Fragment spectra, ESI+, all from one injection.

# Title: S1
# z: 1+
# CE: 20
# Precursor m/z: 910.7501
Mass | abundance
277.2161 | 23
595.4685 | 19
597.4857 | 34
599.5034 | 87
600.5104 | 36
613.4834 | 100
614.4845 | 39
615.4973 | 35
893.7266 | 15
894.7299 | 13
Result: C57H100NO7+; most likely C57H96O7 as [M+NH4]+. No structure assigned. Class: Glycerolipids. RT 411 s.
Peak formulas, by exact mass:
894.7299: C57H98O7+•
893.7266: C57H97O7+ (NH3 lost)
615.4973: C39H67O5+
613.4834: C39H65O5+
600.5104: C39H68O4+•
599.5034: C39H67O4+
597.4857: C39H65O4+
277.2161: C18H29O2+

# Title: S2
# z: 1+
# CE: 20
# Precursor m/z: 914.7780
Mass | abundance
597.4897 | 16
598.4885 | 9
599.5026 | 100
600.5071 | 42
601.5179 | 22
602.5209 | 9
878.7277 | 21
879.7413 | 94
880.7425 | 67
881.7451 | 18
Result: Ion formula C57H104NO7+; adduct and structure open. Class: Glycerolipids. RT 407 s.
Peak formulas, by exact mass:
880.7425: C56H98NO6+ (CH6O lost)
879.7413: C57H99O6+ (H2O + NH3 lost)
601.5179: C39H69O4+
599.5026: C39H67O4+
597.4897: C39H65O4+

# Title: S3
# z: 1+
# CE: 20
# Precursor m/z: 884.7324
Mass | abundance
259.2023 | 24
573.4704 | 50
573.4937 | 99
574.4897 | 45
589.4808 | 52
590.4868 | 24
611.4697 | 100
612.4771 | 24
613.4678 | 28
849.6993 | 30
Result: Ion formula C55H98NO7+; adduct and structure open. Class: Glycerolipids. RT 414 s.
Peak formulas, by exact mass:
849.6993: C55H93O6+ (H2O + NH3 lost)
613.4678: C38H63NO5+•
612.4771: C39H64O5+•
611.4697: C39H63O5+
589.4808: C37H65O5+
573.4704: C33H65O7+

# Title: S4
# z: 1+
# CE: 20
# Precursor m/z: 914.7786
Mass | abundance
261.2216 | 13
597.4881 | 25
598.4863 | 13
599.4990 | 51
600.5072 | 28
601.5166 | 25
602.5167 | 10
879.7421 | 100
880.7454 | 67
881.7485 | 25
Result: Ion formula C57H104NO7+; adduct and structure open. Class: Glycerolipids. RT 414 s.
Peak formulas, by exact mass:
879.7421: C57H99O6+ (H2O + NH3 lost)
602.5167: C38H68NO4+
601.5166: C39H69O4+
598.4863: C38H64NO4+
597.4881: C39H65O4+
261.2216: C18H29O+

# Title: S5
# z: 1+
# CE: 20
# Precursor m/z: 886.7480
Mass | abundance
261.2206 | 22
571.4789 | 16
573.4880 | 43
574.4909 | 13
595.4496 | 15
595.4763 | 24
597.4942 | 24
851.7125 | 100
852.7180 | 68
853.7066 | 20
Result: Ion formula C55H100NO7+; adduct and structure open. Class: Glycerolipids. RT 394 s.
Peak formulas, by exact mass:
852.7180: C55H96O6+•
851.7125: C55H95O6+ (H2O + NH3 lost)
573.4880: C37H65O4+
261.2206: C18H29O+

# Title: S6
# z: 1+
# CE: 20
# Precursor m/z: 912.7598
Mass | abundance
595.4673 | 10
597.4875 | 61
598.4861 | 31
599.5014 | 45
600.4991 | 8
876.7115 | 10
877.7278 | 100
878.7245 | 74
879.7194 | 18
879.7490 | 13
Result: Ion formula C57H102NO7+; adduct and structure open. Class: Glycerolipids. RT 391 s.
Peak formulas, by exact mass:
878.7245: C56H96NO6+ (CH6O lost)
877.7278: C57H97O6+ (H2O + NH3 lost)
600.4991: C38H66NO4+
599.5014: C39H67O4+
598.4861: C38H64NO4+
597.4875: C39H65O4+

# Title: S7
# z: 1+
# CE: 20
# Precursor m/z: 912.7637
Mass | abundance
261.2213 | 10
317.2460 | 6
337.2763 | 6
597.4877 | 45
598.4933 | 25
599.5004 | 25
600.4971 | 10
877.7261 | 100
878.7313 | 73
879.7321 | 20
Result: Ion formula C57H102NO7+; adduct and structure open. Class: Glycerolipids. RT 396 s.
Peak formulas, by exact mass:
878.7313: C57H98O6+•
877.7261: C57H97O6+ (H2O + NH3 lost)
600.4971: C38H66NO4+
599.5004: C39H67O4+
598.4933: C39H66O4+•
597.4877: C39H65O4+
317.2460: C21H33O2+
261.2213: C18H29O+

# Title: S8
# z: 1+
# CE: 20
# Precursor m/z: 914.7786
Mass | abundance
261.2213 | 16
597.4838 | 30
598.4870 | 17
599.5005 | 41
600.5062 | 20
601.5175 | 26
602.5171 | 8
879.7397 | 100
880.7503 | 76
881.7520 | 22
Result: Ion formula C57H104NO7+; adduct and structure open. Class: Glycerolipids. RT 415 s.
Peak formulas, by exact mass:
880.7503: C57H100O6+•
879.7397: C57H99O6+ (H2O + NH3 lost)
602.5171: C38H68NO4+
601.5175: C39H69O4+
599.5005: C39H67O4+
261.2213: C18H29O+

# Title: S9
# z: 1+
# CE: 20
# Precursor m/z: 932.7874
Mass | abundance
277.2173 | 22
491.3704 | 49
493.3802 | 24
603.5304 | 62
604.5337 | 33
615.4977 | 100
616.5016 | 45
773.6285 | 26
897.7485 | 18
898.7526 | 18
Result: Tentative: TG 54:4;O2 (C57H102O8, [M+NH4]+). Belongs to triacylglycerol. RT 391 s.
Peak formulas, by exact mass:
898.7526: C56H100NO7+ (CH6O lost)
615.4977: C39H67O5+
493.3802: C37H49+
491.3704: C30H51O5+
277.2173: C18H29O2+

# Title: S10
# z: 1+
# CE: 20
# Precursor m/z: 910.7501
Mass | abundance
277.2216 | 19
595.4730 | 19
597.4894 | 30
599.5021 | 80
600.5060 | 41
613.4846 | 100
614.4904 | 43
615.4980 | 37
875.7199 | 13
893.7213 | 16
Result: C57H100NO7+; most likely C57H96O7 as [M+NH4]+. No structure assigned. Class: Glycerolipids. RT 410 s.
Peak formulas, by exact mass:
893.7213: C57H97O7+ (NH3 lost)
615.4980: C39H67O5+
613.4846: C39H65O5+
599.5021: C39H67O4+
597.4894: C39H65O4+
595.4730: C39H63O4+

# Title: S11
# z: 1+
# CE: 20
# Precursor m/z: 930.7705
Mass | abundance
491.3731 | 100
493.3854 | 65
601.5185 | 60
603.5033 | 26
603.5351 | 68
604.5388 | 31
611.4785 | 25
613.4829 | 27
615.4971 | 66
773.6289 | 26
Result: Ion formula C57H104NO8+; adduct and structure open. Class: Glycerolipids. RT 389 s.
Peak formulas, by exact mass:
773.6289: C48H85O7+
615.4971: C39H67O5+
613.4829: C39H65O5+
611.4785: C35H65NO7+•
603.5351: C39H71O4+
601.5185: C39H69O4+
493.3854: C37H49+
491.3731: C30H51O5+

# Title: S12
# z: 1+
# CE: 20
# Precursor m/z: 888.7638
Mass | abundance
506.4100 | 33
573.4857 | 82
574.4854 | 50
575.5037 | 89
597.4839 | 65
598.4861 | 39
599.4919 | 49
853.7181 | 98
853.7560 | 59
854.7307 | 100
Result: Ion formula C55H102NO7+; adduct and structure open. Class: Glycerolipids. RT 405 s.
Peak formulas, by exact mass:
854.7307: C55H98O6+•
853.7560: C55H99NO5+•
599.4919: C38H65NO4+•
575.5037: C37H67O4+
574.4854: C36H64NO4+
573.4857: C37H65O4+

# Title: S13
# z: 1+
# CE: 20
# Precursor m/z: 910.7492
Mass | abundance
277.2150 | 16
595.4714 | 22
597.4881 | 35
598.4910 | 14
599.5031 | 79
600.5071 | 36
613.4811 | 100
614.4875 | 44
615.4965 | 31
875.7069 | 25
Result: C57H96O7, seen as [M+NH4]+: TG 54:7;O. Belongs to triacylglycerol. RT 411 s.
Peak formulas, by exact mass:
615.4965: C39H67O5+
614.4875: C39H66O5+•
613.4811: C39H65O5+
599.5031: C39H67O4+
597.4881: C39H65O4+
595.4714: C39H63O4+
277.2150: C18H29O2+

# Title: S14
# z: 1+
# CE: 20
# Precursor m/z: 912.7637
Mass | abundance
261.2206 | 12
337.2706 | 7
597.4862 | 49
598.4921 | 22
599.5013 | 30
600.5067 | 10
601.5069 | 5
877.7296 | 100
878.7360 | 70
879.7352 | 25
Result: Ion formula C57H102NO7+; adduct and structure open. Class: Glycerolipids. RT 395 s.
Peak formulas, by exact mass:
878.7360: C57H98O6+•
877.7296: C57H97O6+ (H2O + NH3 lost)
599.5013: C39H67O4+
597.4862: C39H65O4+
261.2206: C18H29O+

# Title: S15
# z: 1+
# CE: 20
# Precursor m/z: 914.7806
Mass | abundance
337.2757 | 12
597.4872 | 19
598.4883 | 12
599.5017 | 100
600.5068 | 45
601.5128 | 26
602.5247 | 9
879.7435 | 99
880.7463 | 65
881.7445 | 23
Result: Ion formula C57H104NO7+; adduct and structure open. Class: Glycerolipids. RT 408 s.
Peak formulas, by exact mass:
881.7445: C56H99NO6+•
880.7463: C57H100O6+•
879.7435: C57H99O6+ (H2O + NH3 lost)
599.5017: C39H67O4+
597.4872: C39H65O4+

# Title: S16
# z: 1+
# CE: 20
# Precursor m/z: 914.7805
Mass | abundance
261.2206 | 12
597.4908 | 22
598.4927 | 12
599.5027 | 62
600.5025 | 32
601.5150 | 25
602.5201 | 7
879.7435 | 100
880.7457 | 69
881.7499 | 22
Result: Ion formula C57H104NO7+; adduct and structure open. Class: Glycerolipids. RT 413 s.
Peak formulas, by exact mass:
879.7435: C57H99O6+ (H2O + NH3 lost)
599.5027: C39H67O4+
598.4927: C39H66O4+•
597.4908: C39H65O4+
261.2206: C18H29O+

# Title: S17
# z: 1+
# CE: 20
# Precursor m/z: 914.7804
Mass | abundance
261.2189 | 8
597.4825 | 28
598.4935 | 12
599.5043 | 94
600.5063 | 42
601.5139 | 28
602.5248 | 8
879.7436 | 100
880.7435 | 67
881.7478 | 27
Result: Ion formula C57H104NO7+; adduct and structure open. Class: Glycerolipids. RT 410 s.
Peak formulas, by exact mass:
880.7435: C56H98NO6+ (CH6O lost)
879.7436: C57H99O6+ (H2O + NH3 lost)
599.5043: C39H67O4+
598.4935: C39H66O4+•

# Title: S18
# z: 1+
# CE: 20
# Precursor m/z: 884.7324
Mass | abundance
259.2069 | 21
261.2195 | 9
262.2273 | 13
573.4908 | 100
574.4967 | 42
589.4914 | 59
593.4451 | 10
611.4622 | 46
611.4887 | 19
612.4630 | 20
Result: Ion formula C55H98NO7+; adduct and structure open. Class: Glycerolipids. RT 415 s.
Peak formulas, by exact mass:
611.4887: C36H67O7+
573.4908: C37H65O4+
259.2069: C18H27O+

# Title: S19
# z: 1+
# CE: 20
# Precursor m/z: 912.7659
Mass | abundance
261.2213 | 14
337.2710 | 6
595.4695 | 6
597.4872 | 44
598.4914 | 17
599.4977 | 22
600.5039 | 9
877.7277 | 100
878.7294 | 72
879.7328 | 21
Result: Ion formula C57H102NO7+; adduct and structure open. Class: Glycerolipids. RT 400 s.
Peak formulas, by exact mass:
877.7277: C57H97O6+ (H2O + NH3 lost)
597.4872: C39H65O4+
595.4695: C39H63O4+
261.2213: C18H29O+

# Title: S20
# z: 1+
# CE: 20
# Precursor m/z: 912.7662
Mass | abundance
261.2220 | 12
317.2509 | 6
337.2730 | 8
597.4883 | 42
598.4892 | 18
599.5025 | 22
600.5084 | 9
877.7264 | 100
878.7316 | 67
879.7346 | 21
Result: Ion formula C57H102NO7+; adduct and structure open. Class: Glycerolipids. RT 398 s.
Peak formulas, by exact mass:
878.7316: C57H98O6+•
877.7264: C57H97O6+ (H2O + NH3 lost)
599.5025: C39H67O4+
597.4883: C39H65O4+
337.2730: C21H37O3+
261.2220: C18H29O+

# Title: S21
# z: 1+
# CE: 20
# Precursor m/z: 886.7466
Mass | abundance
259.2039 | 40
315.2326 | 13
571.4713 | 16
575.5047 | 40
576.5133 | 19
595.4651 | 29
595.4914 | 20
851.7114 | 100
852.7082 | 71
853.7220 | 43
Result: Ion formula C55H100NO7+; adduct and structure open. Class: Glycerolipids. RT 402 s.
Peak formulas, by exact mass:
852.7082: C54H94NO6+ (CH6O lost)
851.7114: C55H95O6+ (H2O + NH3 lost)
595.4914: C36H67O6+
576.5133: C37H68O4+•
575.5047: C37H67O4+
571.4713: C37H63O4+
315.2326: C21H31O2+

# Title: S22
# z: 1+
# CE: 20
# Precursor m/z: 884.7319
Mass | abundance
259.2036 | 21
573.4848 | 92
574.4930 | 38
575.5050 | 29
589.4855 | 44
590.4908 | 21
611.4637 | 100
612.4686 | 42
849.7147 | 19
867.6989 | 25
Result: Ion formula C55H98NO7+; adduct and structure open. Class: Glycerolipids. RT 409 s.
Peak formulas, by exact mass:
611.4637: C39H63O5+
589.4855: C37H65O5+
575.5050: C37H67O4+
574.4930: C37H66O4+•
573.4848: C37H65O4+

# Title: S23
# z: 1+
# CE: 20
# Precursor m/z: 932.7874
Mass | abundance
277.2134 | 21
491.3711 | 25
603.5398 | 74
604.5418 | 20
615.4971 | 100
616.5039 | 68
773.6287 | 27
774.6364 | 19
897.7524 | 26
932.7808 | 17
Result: Ion formula C57H106NO8+; adduct and structure open. Class: Glycerolipids. RT 392 s.
Peak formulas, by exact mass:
932.7808: precursor
897.7524: C57H101O7+ (H2O + NH3 lost)
774.6364: C48H86O7+•
773.6287: C48H85O7+
616.5039: C39H68O5+•
615.4971: C39H67O5+
491.3711: C30H51O5+

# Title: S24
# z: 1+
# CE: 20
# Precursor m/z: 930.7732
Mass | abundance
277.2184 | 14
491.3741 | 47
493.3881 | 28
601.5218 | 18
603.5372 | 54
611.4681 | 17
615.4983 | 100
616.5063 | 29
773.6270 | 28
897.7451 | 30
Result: Ion formula C57H104NO8+; adduct and structure open. Class: Glycerolipids. RT 392 s.
Peak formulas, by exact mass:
897.7451: C56H99NO7+•
773.6270: C48H85O7+
616.5063: C39H68O5+•
615.4983: C39H67O5+
603.5372: C39H71O4+
601.5218: C39H69O4+
493.3881: C30H53O5+
491.3741: C30H51O5+

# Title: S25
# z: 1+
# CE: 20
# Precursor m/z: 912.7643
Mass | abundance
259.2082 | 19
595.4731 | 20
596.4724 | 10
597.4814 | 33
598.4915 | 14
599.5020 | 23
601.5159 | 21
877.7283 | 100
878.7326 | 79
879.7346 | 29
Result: Ion formula C57H102NO7+; adduct and structure open. Class: Glycerolipids. RT 404 s.
Peak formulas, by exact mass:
878.7326: C57H98O6+•
877.7283: C57H97O6+ (H2O + NH3 lost)
601.5159: C39H69O4+
599.5020: C39H67O4+
595.4731: C39H63O4+

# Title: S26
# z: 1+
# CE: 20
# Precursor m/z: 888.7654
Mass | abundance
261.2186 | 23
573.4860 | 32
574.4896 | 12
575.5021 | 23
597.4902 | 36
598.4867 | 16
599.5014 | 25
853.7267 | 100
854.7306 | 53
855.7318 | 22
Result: C55H102NO7+; most likely C55H98O7 as [M+NH4]+. No structure assigned. Class: Glycerolipids. RT 411 s.
Peak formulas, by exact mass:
853.7267: C55H97O6+ (H2O + NH3 lost)
599.5014: C39H67O4+
575.5021: C37H67O4+
573.4860: C37H65O4+

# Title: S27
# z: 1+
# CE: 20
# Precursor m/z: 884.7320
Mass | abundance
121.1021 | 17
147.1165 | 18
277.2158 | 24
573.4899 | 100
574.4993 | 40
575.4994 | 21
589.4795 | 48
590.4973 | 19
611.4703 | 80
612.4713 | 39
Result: Tentative: TG 52:6;O (C55H94O7, [M+NH4]+). Compound class: triacylglycerol. RT 410 s.
Peak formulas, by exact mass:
611.4703: C39H63O5+
573.4899: C37H65O4+
277.2158: C18H29O2+
147.1165: C11H15+
121.1021: C9H13+

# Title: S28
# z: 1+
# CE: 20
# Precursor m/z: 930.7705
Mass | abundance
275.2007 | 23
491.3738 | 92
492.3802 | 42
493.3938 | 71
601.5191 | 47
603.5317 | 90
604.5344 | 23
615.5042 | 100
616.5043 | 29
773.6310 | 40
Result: Ion formula C57H104NO8+; adduct and structure open. Class: Glycerolipids. RT 390 s.
Peak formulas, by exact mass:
773.6310: C48H85O7+
616.5043: C39H68O5+•
603.5317: C39H71O4+
601.5191: C39H69O4+
493.3938: C33H51NO2+•
492.3802: C30H52O5+•
491.3738: C30H51O5+
275.2007: C18H27O2+

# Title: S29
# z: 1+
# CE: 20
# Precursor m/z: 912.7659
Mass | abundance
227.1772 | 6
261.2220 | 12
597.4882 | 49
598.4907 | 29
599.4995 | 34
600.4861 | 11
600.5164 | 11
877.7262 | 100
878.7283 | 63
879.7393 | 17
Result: Ion formula C57H102NO7+; adduct and structure open. Class: Glycerolipids. RT 394 s.
Peak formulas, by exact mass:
878.7283: C56H96NO6+ (CH6O lost)
877.7262: C57H97O6+ (H2O + NH3 lost)
600.5164: C35H70NO6+
600.4861: C34H66NO7+
597.4882: C39H65O4+
261.2220: C18H29O+

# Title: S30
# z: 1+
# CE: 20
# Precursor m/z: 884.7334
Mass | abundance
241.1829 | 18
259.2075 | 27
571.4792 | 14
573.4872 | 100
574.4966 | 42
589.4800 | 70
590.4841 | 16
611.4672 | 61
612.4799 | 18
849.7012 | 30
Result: Tentative: TG 52:6;O (C55H94O7, [M+NH4]+). Compound class: triacylglycerol. RT 412 s.
Peak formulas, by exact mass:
612.4799: C35H66NO7+
611.4672: C39H63O5+
574.4966: C37H66O4+•
573.4872: C37H65O4+

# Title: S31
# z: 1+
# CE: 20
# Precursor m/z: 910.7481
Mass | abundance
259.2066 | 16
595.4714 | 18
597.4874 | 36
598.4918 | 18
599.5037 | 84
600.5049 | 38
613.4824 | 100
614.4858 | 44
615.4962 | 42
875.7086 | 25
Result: TG 54:7;O, C57H96O7, [M+NH4]+ (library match). Belongs to triacylglycerol. RT 414 s.
Peak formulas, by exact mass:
875.7086: C57H95O6+ (H2O + NH3 lost)
615.4962: C39H67O5+
613.4824: C39H65O5+
599.5037: C39H67O4+
597.4874: C39H65O4+
595.4714: C39H63O4+
259.2066: C18H27O+

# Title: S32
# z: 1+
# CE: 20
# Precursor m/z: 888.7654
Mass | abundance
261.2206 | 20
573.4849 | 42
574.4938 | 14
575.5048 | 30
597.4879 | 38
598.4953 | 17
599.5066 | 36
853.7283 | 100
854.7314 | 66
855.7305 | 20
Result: C55H102NO7+; most likely C55H98O7 as [M+NH4]+. No structure assigned. Class: Glycerolipids. RT 410 s.
Peak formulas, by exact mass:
854.7314: C55H98O6+•
853.7283: C55H97O6+ (H2O + NH3 lost)
599.5066: C39H67O4+
598.4953: C39H66O4+•
575.5048: C37H67O4+
574.4938: C37H66O4+•
573.4849: C37H65O4+
261.2206: C18H29O+

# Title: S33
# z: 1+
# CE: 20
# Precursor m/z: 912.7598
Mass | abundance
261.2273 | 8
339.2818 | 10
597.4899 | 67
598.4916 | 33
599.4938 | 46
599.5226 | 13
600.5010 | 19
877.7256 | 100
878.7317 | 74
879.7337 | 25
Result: Ion formula C57H102NO7+; adduct and structure open. Class: Glycerolipids. RT 392 s.
Peak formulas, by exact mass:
878.7317: C57H98O6+•
877.7256: C57H97O6+ (H2O + NH3 lost)
600.5010: C38H66NO4+
599.5226: C36H71O6+
599.4938: C38H65NO4+•
597.4899: C39H65O4+

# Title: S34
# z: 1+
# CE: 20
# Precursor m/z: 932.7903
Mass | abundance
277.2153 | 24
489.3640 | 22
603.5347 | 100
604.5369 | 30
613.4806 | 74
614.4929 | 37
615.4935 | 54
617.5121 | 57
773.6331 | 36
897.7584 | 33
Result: Ion formula C57H106NO8+; adduct and structure open. Class: Glycerolipids. RT 397 s.
Peak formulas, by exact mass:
897.7584: C57H101O7+ (H2O + NH3 lost)
773.6331: C48H85O7+
617.5121: C39H69O5+
614.4929: C39H66O5+•
603.5347: C39H71O4+
277.2153: C18H29O2+

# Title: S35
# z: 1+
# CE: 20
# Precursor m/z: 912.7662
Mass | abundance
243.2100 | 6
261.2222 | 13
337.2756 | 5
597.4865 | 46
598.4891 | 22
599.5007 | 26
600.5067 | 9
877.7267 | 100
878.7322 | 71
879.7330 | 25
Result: Ion formula C57H102NO7+; adduct and structure open. Class: Glycerolipids. RT 397 s.
Peak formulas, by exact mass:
878.7322: C57H98O6+•
877.7267: C57H97O6+ (H2O + NH3 lost)
599.5007: C39H67O4+
597.4865: C39H65O4+
337.2756: C21H37O3+
261.2222: C18H29O+
243.2100: C18H27+

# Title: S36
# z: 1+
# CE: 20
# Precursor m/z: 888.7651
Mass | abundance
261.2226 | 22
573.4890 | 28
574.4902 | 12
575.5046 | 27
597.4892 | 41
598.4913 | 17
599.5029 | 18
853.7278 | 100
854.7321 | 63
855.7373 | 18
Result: C55H102NO7+; most likely C55H98O7 as [M+NH4]+. No structure assigned. Class: Glycerolipids. RT 412 s.
Peak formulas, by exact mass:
854.7321: C55H98O6+•
853.7278: C55H97O6+ (H2O + NH3 lost)
599.5029: C39H67O4+
575.5046: C37H67O4+
573.4890: C37H65O4+
261.2226: C18H29O+

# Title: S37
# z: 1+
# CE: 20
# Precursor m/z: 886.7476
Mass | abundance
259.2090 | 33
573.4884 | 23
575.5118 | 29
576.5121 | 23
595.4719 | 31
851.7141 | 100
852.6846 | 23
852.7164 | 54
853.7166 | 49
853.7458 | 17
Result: Ion formula C55H100NO7+; adduct and structure open. Class: Glycerolipids. RT 403 s.
Peak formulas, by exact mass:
853.7166: C54H95NO6+•
852.7164: C55H96O6+•
851.7141: C55H95O6+ (H2O + NH3 lost)
576.5121: C37H68O4+•
573.4884: C37H65O4+

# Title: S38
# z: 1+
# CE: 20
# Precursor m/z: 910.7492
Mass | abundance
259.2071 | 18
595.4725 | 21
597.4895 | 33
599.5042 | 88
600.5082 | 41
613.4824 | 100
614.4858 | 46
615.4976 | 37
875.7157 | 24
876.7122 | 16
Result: Lipid TG 54:7;O (C57H96O7, [M+NH4]+), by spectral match. Belongs to triacylglycerol. RT 412 s.
Peak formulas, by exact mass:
876.7122: C56H94NO6+ (CH6O lost)
875.7157: C57H95O6+ (H2O + NH3 lost)
615.4976: C39H67O5+
613.4824: C39H65O5+
599.5042: C39H67O4+
597.4895: C39H65O4+
595.4725: C39H63O4+
259.2071: C18H27O+

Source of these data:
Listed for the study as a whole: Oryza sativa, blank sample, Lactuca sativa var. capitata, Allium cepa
Acquired on: Waters Xevo G2 Q-Tof
This injection: tissue: seed; biomaterial provider: NARO Genebank; bio material: MAFF:JP27603; cultivar: Masshokutou; organism: Glycine max
Title: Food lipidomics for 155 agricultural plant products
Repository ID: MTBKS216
